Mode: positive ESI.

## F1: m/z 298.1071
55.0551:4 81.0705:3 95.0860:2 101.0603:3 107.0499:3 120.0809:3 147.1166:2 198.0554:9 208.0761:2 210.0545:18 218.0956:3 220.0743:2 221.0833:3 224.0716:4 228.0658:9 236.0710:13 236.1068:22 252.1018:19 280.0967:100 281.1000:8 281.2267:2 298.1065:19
Ion C17H16NO4+, likely [M+H]+ of C17H15NO4; structure open. Class: Isoquinolines and derivatives. (p = 0.98). RT 249 s.
Peaks: 55.0551 C4H7+; 198.0554 C12H8NO2+; 210.0545 C13H8NO2+; 224.0716 C14H10NO2+; 228.0658 C13H10NO3+; 236.0710 C15H10NO2+; 236.1068 C16H14NO+; 252.1018 C16H14NO2+; 280.0967 C17H14NO3+; 298.1065 C17H16NO4+ (precursor)
Candidates for C17H15NO4 [M+H]+, with the chance of each: O=C(O)CCCCN1C(=O)c2cccc3cccc(c23)C1=O (in silico) (0.20); other (0.80)

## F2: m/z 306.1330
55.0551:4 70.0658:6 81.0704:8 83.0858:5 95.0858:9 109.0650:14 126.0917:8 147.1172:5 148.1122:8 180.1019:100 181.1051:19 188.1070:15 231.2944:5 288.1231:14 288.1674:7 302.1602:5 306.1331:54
Tentative composition C16H20NO5+. (p = 0.51). RT 251 s.
Peaks: 55.0551 C4H7+; 70.0658 C4H8N+; 81.0704 C6H9+; 83.0858 C6H11+; 95.0858 C7H11+; 109.0650 C7H9O+; 126.0917 C7H12NO+; 147.1172 C11H15+; 148.1122 C10H14N+; 180.1019 C10H14NO2+; 188.1070 C12H14NO+; 288.1231 C16H18NO4+; 306.1331 C16H20NO5+ (precursor)

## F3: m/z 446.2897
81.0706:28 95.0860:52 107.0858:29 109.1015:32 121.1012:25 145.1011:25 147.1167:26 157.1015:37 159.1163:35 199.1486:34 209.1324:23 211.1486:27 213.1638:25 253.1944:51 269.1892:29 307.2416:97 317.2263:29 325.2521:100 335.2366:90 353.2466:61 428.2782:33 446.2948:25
Composition C26H40NO5+; not identified further. Class: Steroids and steroid derivatives. (p = 0.99). RT 252 s.
Peaks: 81.0706 C6H9+; 95.0860 C7H11+; 107.0858 C8H11+; 109.1015 C8H13+; 121.1012 C9H13+; 145.1011 C11H13+; 147.1167 C11H15+; 157.1015 C12H13+; 159.1163 C12H15+; 199.1486 C15H19+; 209.1324 C16H17+; 211.1486 C16H19+; 213.1638 C16H21+; 307.2416 C23H31+; 317.2263 C24H29+; 325.2521 C23H33O+; 335.2366 C24H31O+; 353.2466 C24H33O2+; 446.2948 C26H40NO5+ (precursor)

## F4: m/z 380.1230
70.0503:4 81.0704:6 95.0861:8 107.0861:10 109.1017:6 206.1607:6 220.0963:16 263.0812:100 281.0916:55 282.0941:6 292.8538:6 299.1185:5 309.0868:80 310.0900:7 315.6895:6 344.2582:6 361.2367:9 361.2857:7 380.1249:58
Ion C20H18N3O5+, likely [M+H]+ of C20H17N3O5; structure open. (p = 0.94). RT 262 s.
Peaks: 81.0704 C6H9+; 95.0861 C7H11+; 107.0861 C8H11+; 220.0963 C12H14NO3+; 263.0812 C16H11N2O2+; 281.0916 C16H13N2O3+; 309.0868 C17H13N2O4+; 380.1249 C20H18N3O5+ (precursor)
Candidates for C20H17N3O5 [M+H]+, with the chance of each: CC(NC(=O)c1cc2c([nH]c3ccccc32)c(-c2ccc(CO)o2)n1)C(=O)O (in silico) (0.20); other (0.80)

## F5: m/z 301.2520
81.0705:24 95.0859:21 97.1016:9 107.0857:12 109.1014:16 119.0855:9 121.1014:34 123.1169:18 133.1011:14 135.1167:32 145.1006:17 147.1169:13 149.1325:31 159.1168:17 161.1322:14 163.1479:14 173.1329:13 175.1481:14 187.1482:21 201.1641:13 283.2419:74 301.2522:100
Level 3: related to the [M+H-H2O]+ ion of Androsterone, CC12CCC3C(CCC4CC(O)CCC43C)C1CCC2=O, with +C2H4 (+28.0313 Da). Ion formula C21H33O+. The formula is firmer than the structure. RT 264 s.
Peaks: 81.0705 C6H9+; 95.0859 C7H11+; 97.1016 C7H13+; 107.0857 C8H11+; 109.1014 C8H13+; 119.0855 C9H11+; 121.1014 C9H13+; 123.1169 C9H15+; 133.1011 C10H13+; 135.1167 C10H15+; 145.1006 C11H13+; 147.1169 C11H15+; 149.1325 C11H17+; 159.1168 C12H15+; 161.1322 C12H17+; 163.1479 C12H19+; 173.1329 C13H17+; 175.1481 C13H19+; 187.1482 C14H19+; 201.1641 C15H21+; 283.2419 C21H31+; 301.2522 C21H33O+ (precursor)

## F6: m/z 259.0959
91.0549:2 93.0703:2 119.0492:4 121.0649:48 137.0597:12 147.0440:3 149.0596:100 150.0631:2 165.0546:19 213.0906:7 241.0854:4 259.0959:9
Composition C15H15O4+; not identified further. Class: Stilbenes. (p = 1.00). RT 265 s.
Peaks: 119.0492 C8H7O+; 121.0649 C8H9O+; 137.0597 C8H9O2+; 149.0596 C9H9O2+; 165.0546 C9H9O3+; 213.0906 C14H13O2+; 259.0959 C15H15O4+ (precursor)

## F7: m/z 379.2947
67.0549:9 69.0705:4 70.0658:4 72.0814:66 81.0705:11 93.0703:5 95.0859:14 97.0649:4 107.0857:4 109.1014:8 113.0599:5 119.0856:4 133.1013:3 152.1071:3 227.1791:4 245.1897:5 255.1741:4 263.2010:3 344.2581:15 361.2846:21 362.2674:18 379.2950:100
Ion C22H39N2O3+, likely [M+H]+ of C22H38N2O3; structure open. (p = 0.84). RT 268 s.
Peaks: 67.0549 C5H7+; 69.0705 C5H9+; 70.0658 C4H8N+; 72.0814 C4H10N+; 81.0705 C6H9+; 93.0703 C7H9+; 95.0859 C7H11+; 97.0649 C6H9O+; 107.0857 C8H11+; 109.1014 C8H13+; 113.0599 C6H9O2+; 119.0856 C9H11+; 133.1013 C10H13+; 152.1071 C9H14NO+; 245.1897 C17H25O+; 263.2010 C17H27O2+; 344.2581 C22H34NO2+; 361.2846 C22H37N2O2+; 379.2950 C22H39N2O3+ (precursor)

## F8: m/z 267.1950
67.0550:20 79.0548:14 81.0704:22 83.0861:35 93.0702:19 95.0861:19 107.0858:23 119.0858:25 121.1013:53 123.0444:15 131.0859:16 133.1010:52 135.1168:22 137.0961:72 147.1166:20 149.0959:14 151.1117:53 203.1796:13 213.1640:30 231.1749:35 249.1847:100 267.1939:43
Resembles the [M+H-2H2O]+ spectrum of FA 18:2;O3 (m/z 293.2111); the precursor differs by -C2H2. Ion formula C16H27O3+. Treat the relationship as a lead only. RT 268 s.
Peaks: 67.0550 C5H7+; 79.0548 C6H7+; 81.0704 C6H9+; 83.0861 C6H11+; 93.0702 C7H9+; 95.0861 C7H11+; 107.0858 C8H11+; 119.0858 C9H11+; 121.1013 C9H13+; 131.0859 C10H11+; 133.1010 C10H13+; 135.1168 C10H15+; 137.0961 C9H13O+; 147.1166 C11H15+; 149.0959 C10H13O+; 151.1117 C10H15O+; 203.1796 C15H23+; 213.1640 C16H21+; 231.1749 C16H23O+; 249.1847 C16H25O2+; 267.1939 C16H27O3+ (precursor)

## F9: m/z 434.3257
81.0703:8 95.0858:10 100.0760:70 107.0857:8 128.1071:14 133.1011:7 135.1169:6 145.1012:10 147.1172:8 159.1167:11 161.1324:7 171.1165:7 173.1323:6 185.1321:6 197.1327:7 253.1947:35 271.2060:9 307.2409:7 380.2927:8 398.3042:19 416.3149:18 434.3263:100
Composition C26H44NO4+; not identified further. Class: Steroids and steroid derivatives. (p = 1.00). RT 268 s.
Peaks: 81.0703 C6H9+; 95.0858 C7H11+; 100.0760 C5H10NO+; 107.0857 C8H11+; 128.1071 C7H14NO+; 133.1011 C10H13+; 135.1169 C10H15+; 145.1012 C11H13+; 147.1172 C11H15+; 159.1167 C12H15+; 161.1324 C12H17+; 171.1165 C13H15+; 173.1323 C13H17+; 185.1321 C14H17+; 197.1327 C15H17+; 271.2060 C19H27O+; 380.2927 C23H40O4+•; 416.3149 C26H42NO3+; 434.3263 C26H44NO4+ (precursor)

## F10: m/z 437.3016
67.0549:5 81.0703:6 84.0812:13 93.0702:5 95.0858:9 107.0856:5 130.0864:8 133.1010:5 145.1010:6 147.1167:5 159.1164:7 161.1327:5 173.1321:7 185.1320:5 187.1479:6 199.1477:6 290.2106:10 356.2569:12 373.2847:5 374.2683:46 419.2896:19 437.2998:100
C24H41N2O5+ fits the precursor and fragments; [M+H]+ of C24H40N2O5. Structure not assigned. RT 276 s.
Peaks: 67.0549 C5H7+; 81.0703 C6H9+; 84.0812 C5H10N+; 93.0702 C7H9+; 95.0858 C7H11+; 107.0856 C8H11+; 130.0864 C6H12NO2+; 133.1010 C10H13+; 145.1010 C11H13+; 147.1167 C11H15+; 159.1164 C12H15+; 161.1327 C12H17+; 173.1321 C13H17+; 185.1320 C14H17+; 187.1479 C14H19+; 199.1477 C15H19+; 373.2847 C23H37N2O2+; 374.2683 C23H36NO3+; 419.2896 C24H39N2O4+; 437.2998 C24H41N2O5+ (precursor)

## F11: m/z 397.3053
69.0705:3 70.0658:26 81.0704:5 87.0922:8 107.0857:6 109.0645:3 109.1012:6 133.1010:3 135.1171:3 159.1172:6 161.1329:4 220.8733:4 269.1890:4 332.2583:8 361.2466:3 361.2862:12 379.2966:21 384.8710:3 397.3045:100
Tentative composition C22H41N2O4+. (p = 0.65). RT 287 s.
Peaks: 69.0705 C5H9+; 70.0658 C4H8N+; 81.0704 C6H9+; 87.0922 C4H11N2+; 107.0857 C8H11+; 109.0645 C7H9O+; 109.1012 C8H13+; 133.1010 C10H13+; 135.1171 C10H15+; 159.1172 C12H15+; 161.1329 C12H17+; 332.2583 C21H34NO2+; 361.2862 C22H37N2O2+; 379.2966 C22H39N2O3+; 397.3045 C22H41N2O4+ (precursor)

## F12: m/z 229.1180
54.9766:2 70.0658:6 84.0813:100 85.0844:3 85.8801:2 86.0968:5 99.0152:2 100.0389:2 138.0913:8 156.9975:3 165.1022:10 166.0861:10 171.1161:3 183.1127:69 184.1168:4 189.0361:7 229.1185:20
Ion C10H17N2O4+, likely [M+H]+ of C10H16N2O4; structure open. Class: Carboxylic acids and derivatives. (p = 0.90). RT 293 s.
Peaks: 70.0658 C4H8N+; 84.0813 C5H10N+; 86.0968 C5H12N+; 138.0913 C8H12NO+; 165.1022 C9H13N2O+; 166.0861 C9H12NO2+; 183.1127 C9H15N2O2+; 229.1185 C10H17N2O4+ (precursor)
Candidates for C10H16N2O4 [M+H]+, with the chance of each: 2-amino-6-{[(prop-2-yn-1-yloxy)carbonyl]amino}hexanoic acid, C#CCOC(=O)NCCCCC(N)C(=O)O (0.13); 2-amino-6-(2,5-dioxopyrrolidin-1-yl)hexanoic acid, NC(CCCCN1C(=O)CCC1=O)C(=O)O (0.06); other (0.81)

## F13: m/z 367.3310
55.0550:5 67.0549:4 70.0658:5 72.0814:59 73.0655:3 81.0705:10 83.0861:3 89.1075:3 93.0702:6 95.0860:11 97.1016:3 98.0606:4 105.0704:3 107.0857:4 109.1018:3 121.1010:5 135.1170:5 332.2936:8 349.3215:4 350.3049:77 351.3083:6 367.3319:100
Composition C22H43N2O2+; not identified further. (p = 0.99). RT 294 s.
Peaks: 55.0550 C4H7+; 67.0549 C5H7+; 70.0658 C4H8N+; 72.0814 C4H10N+; 73.0655 C4H9O+; 81.0705 C6H9+; 83.0861 C6H11+; 93.0702 C7H9+; 95.0860 C7H11+; 98.0606 C5H8NO+; 107.0857 C8H11+; 109.1018 C8H13+; 121.1010 C9H13+; 135.1170 C10H15+; 349.3215 C22H41N2O+; 350.3049 C22H40NO2+; 367.3319 C22H43N2O2+ (precursor)

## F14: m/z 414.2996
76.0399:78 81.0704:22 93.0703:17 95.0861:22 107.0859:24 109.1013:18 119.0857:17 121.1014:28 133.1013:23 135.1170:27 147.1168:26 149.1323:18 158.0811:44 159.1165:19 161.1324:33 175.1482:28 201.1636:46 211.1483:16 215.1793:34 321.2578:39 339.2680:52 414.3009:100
Composition C26H40NO3+; not identified further. (p = 1.00). RT 303 s.
Peaks: 76.0399 C2H6NO2+; 81.0704 C6H9+; 93.0703 C7H9+; 95.0861 C7H11+; 107.0859 C8H11+; 109.1013 C8H13+; 119.0857 C9H11+; 121.1014 C9H13+; 133.1013 C10H13+; 135.1170 C10H15+; 147.1168 C11H15+; 149.1323 C11H17+; 158.0811 C7H12NO3+; 159.1165 C12H15+; 161.1324 C12H17+; 175.1482 C13H19+; 201.1636 C15H21+; 211.1483 C16H19+; 215.1793 C16H23+; 321.2578 C24H33+; 339.2680 C24H35O+; 414.3009 C26H40NO3+ (precursor)

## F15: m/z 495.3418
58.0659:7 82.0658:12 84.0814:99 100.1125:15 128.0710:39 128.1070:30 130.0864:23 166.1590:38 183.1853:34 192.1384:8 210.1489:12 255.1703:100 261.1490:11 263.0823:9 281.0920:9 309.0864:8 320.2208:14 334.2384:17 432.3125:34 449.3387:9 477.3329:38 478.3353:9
Composition C27H47N2O6+; not identified further. Class: Carboxylic acids and derivatives. (p = 0.93). RT 304 s.
Peaks: 58.0659 C3H8N+; 82.0658 C5H8N+; 84.0814 C5H10N+; 100.1125 C6H14N+; 128.0710 C6H10NO2+; 128.1070 C7H14NO+; 130.0864 C6H12NO2+; 166.1590 C11H20N+; 183.1853 C11H23N2+; 192.1384 C12H18NO+; 210.1489 C12H20NO2+; 255.1703 C13H23N2O3+; 261.1490 C16H21O3+; 334.2384 C20H32NO3+; 432.3125 C26H42NO4+; 449.3387 C26H45N2O4+; 477.3329 C27H45N2O5+

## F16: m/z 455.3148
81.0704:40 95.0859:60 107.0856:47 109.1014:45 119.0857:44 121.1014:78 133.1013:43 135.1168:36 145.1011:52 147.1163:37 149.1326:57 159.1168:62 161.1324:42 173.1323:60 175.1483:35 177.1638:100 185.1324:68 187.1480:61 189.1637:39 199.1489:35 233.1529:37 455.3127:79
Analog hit: Asiatic Acid | CC1CCC2(C(=O)O)CCC3(C)C(=CCC4C5(C)CC(O)C(O)C(C)(CO)C5CCC43C)C2C1C | [M+H-H2O]+ | delta -16.0313 | -CH4. That gives C29H43O4+. Treat the relationship as a lead only. RT 318 s.
Peaks: 81.0704 C6H9+; 95.0859 C7H11+; 107.0856 C8H11+; 109.1014 C8H13+; 119.0857 C9H11+; 121.1014 C9H13+; 133.1013 C10H13+; 135.1168 C10H15+; 145.1011 C11H13+; 147.1163 C11H15+; 149.1326 C11H17+; 159.1168 C12H15+; 161.1324 C12H17+; 173.1323 C13H17+; 175.1483 C13H19+; 177.1638 C13H21+; 185.1324 C14H17+; 187.1480 C14H19+; 189.1637 C14H21+; 199.1489 C15H19+; 455.3127 C29H43O4+ (precursor)

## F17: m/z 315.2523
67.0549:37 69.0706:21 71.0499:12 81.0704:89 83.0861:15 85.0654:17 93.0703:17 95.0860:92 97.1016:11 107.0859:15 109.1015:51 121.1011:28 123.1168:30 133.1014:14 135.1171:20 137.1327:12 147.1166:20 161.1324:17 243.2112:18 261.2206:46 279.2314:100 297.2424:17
Ion C18H35O4+, likely [M+H]+ of C18H34O4; structure open. (p = 0.80). RT 320 s.
Peaks: 67.0549 C5H7+; 69.0706 C5H9+; 71.0499 C4H7O+; 81.0704 C6H9+; 83.0861 C6H11+; 85.0654 C5H9O+; 93.0703 C7H9+; 95.0860 C7H11+; 97.1016 C7H13+; 107.0859 C8H11+; 109.1015 C8H13+; 121.1011 C9H13+; 123.1168 C9H15+; 133.1014 C10H13+; 135.1171 C10H15+; 137.1327 C10H17+; 147.1166 C11H15+; 161.1324 C12H17+; 243.2112 C18H27+; 279.2314 C18H31O2+; 297.2424 C18H33O3+
Candidates for C18H34O4 [M+H]+, with the chance of each: 18-hydroxy-(9,10)-epoxy-octadecanoate, O=C(O)CCCCCCCC1OC1CCCCCCCCO (0.10); other (0.90)

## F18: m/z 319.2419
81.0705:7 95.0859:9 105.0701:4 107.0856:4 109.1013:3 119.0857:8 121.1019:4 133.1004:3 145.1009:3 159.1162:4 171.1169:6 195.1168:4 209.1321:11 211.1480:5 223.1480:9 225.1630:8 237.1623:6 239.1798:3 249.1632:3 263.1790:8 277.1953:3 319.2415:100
Composition C24H31+; not identified further. (p = 0.90). RT 326 s.
Peaks: 81.0705 C6H9+; 95.0859 C7H11+; 105.0701 C8H9+; 107.0856 C8H11+; 109.1013 C8H13+; 119.0857 C9H11+; 121.1019 C9H13+; 133.1004 C10H13+; 145.1009 C11H13+; 159.1162 C12H15+; 171.1169 C13H15+; 195.1168 C15H15+; 209.1321 C16H17+; 211.1480 C16H19+; 223.1480 C17H19+; 239.1798 C18H23+; 249.1632 C19H21+; 263.1790 C20H23+; 277.1953 C21H25+; 319.2415 C24H31+ (precursor)

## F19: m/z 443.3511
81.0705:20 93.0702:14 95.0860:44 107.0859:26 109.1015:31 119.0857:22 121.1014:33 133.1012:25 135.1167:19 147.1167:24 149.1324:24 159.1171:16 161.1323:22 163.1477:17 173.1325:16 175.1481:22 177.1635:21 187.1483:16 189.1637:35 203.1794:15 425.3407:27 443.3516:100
Level 3: related to the [M+H]+ ion of Soyaspongenol C, CC1(C)C=CC2(C)CCC3(C)C(=CCC4C5(C)CCC(O)C(C)(CO)C5CCC43C)C2C1, with +O -CH2 (+1.9793 Da). So [M+H]+ of C29H46O3. The formula is firmer than the structure. RT 330 s.
Peaks: 81.0705 C6H9+; 93.0702 C7H9+; 95.0860 C7H11+; 107.0859 C8H11+; 109.1015 C8H13+; 119.0857 C9H11+; 121.1014 C9H13+; 133.1012 C10H13+; 135.1167 C10H15+; 147.1167 C11H15+; 149.1324 C11H17+; 159.1171 C12H15+; 161.1323 C12H17+; 163.1477 C12H19+; 173.1325 C13H17+; 175.1481 C13H19+; 177.1635 C13H21+; 187.1483 C14H19+; 189.1637 C14H21+; 203.1794 C15H23+; 425.3407 C29H45O2+; 443.3516 C29H47O3+ (precursor)

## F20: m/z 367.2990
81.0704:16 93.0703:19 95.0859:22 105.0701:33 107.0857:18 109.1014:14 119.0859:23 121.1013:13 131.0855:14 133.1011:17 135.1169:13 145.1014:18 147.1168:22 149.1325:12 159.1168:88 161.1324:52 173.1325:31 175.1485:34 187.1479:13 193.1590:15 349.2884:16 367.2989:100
Composition C26H39O+; not identified further. (p = 0.94). RT 332 s.
Peaks: 81.0704 C6H9+; 93.0703 C7H9+; 95.0859 C7H11+; 105.0701 C8H9+; 107.0857 C8H11+; 109.1014 C8H13+; 119.0859 C9H11+; 121.1013 C9H13+; 131.0855 C10H11+; 133.1011 C10H13+; 135.1169 C10H15+; 145.1014 C11H13+; 147.1168 C11H15+; 149.1325 C11H17+; 159.1168 C12H15+; 161.1324 C12H17+; 173.1325 C13H17+; 175.1485 C13H19+; 187.1479 C14H19+; 193.1590 C13H21O+; 349.2884 C26H37+; 367.2989 C26H39O+ (precursor)

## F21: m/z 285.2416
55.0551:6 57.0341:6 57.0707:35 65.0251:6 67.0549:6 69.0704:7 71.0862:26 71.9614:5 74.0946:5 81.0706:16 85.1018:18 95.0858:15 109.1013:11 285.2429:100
Composition C17H33O3+; not identified further. Class: Glycerolipids. (p = 1.00). RT 335 s.
Peaks: 55.0551 C4H7+; 57.0341 C3H5O+; 57.0707 C4H9+; 67.0549 C5H7+; 69.0704 C5H9+; 71.0862 C5H11+; 81.0706 C6H9+; 85.1018 C6H13+; 95.0858 C7H11+; 109.1013 C8H13+; 285.2429 C17H33O3+ (precursor)

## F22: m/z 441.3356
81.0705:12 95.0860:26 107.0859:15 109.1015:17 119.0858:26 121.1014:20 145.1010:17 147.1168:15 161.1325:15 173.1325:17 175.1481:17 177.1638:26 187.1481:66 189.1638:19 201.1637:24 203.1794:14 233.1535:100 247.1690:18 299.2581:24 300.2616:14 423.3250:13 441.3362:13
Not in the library, but it fragments like 3-Hydroxy-11-ursen-28,13-olide (CC1CCC23CCC4(C)C5(C)CCC6C(C)(C)C(O)CCC6(C)C5C=CC4(OC2=O)C3C1C) offset by -14.0157 = -CH2. So [M+H]+ of C29H44O3. Treat the relationship as a lead only. RT 348 s.
Peaks: 81.0705 C6H9+; 95.0860 C7H11+; 107.0859 C8H11+; 109.1015 C8H13+; 119.0858 C9H11+; 121.1014 C9H13+; 145.1010 C11H13+; 147.1168 C11H15+; 161.1325 C12H17+; 173.1325 C13H17+; 175.1481 C13H19+; 177.1638 C13H21+; 187.1481 C14H19+; 189.1638 C14H21+; 201.1637 C15H21+; 203.1794 C15H23+; 233.1535 C15H21O2+; 247.1690 C16H23O2+; 423.3250 C29H43O2+; 441.3362 C29H45O3+ (precursor)

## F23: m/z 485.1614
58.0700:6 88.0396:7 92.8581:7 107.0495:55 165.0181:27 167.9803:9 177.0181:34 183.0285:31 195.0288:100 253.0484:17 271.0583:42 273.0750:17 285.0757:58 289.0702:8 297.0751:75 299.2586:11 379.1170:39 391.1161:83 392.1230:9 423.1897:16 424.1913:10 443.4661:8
Ion C29H25O7+, likely [M+H]+ of C29H24O7; structure open. Class: Diarylheptanoids. (p = 0.99). RT 349 s.
Peaks: 107.0495 C7H7O+; 165.0181 C8H5O4+; 177.0181 C9H5O4+; 183.0285 C8H7O5+; 195.0288 C9H7O5+; 285.0757 C16H13O5+; 289.0702 C15H13O6+; 297.0751 C17H13O5+; 379.1170 C22H19O6+

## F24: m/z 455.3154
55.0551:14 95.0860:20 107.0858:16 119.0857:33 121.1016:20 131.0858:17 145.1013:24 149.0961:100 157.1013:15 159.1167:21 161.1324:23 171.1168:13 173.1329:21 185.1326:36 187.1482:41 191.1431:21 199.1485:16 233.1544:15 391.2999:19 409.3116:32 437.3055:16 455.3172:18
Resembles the [M+H-H2O]+ spectrum of Asiatic Acid (CC1CCC2(C(=O)O)CCC3(C)C(=CCC4C5(C)CC(O)C(O)C(C)(CO)C5CCC43C)C2C1C, m/z 471.3469); the precursor differs by -CH4. Ion formula C29H43O4+. The scaffold is a hypothesis. RT 356 s.
Peaks: 55.0551 C4H7+; 95.0860 C7H11+; 107.0858 C8H11+; 119.0857 C9H11+; 121.1016 C9H13+; 131.0858 C10H11+; 145.1013 C11H13+; 157.1013 C12H13+; 159.1167 C12H15+; 161.1324 C12H17+; 171.1168 C13H15+; 173.1329 C13H17+; 185.1326 C14H17+; 187.1482 C14H19+; 191.1431 C13H19O+; 199.1485 C15H19+; 391.2999 C28H39O+; 409.3116 C28H41O2+; 437.3055 C29H41O3+; 455.3172 C29H43O4+ (precursor)

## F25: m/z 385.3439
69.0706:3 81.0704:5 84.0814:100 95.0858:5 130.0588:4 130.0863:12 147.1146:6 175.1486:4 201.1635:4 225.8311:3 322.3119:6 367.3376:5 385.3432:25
Ion C22H45N2O3+, likely [M+H]+ of C22H44N2O3; structure open. (p = 0.97). RT 366 s.
Peaks: 81.0704 C6H9+; 84.0814 C5H10N+; 95.0858 C7H11+; 130.0863 C6H12NO2+; 201.1635 C15H21+; 322.3119 C21H40NO+; 385.3432 C22H45N2O3+ (precursor)
Candidates for C22H44N2O3 [M+H]+, with the chance of each: 2-amino-6-(hexadecanoylamino)hexanoic acid, CCCCCCCCCCCCCCCC(=O)NCCCCC(N)C(=O)O (0.18); Lys-C16:0, CCCCCCCCCCCCCCCC(=O)NC(CCCCN)C(=O)O (0.12); other (0.70)

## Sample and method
Sample origin: Rattus norvegicus
MS platform: Q Exactive
Treatment: control diet
Method: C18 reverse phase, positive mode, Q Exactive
Latitude and longitude as deposited: 42.06 N, 87.67 W
Material: feces
Strain: Sprague Dawley
Time: time point 1
Extract: methanol-water methanol-water (1:1)
Title: ONR Primary - Stool and Plasma
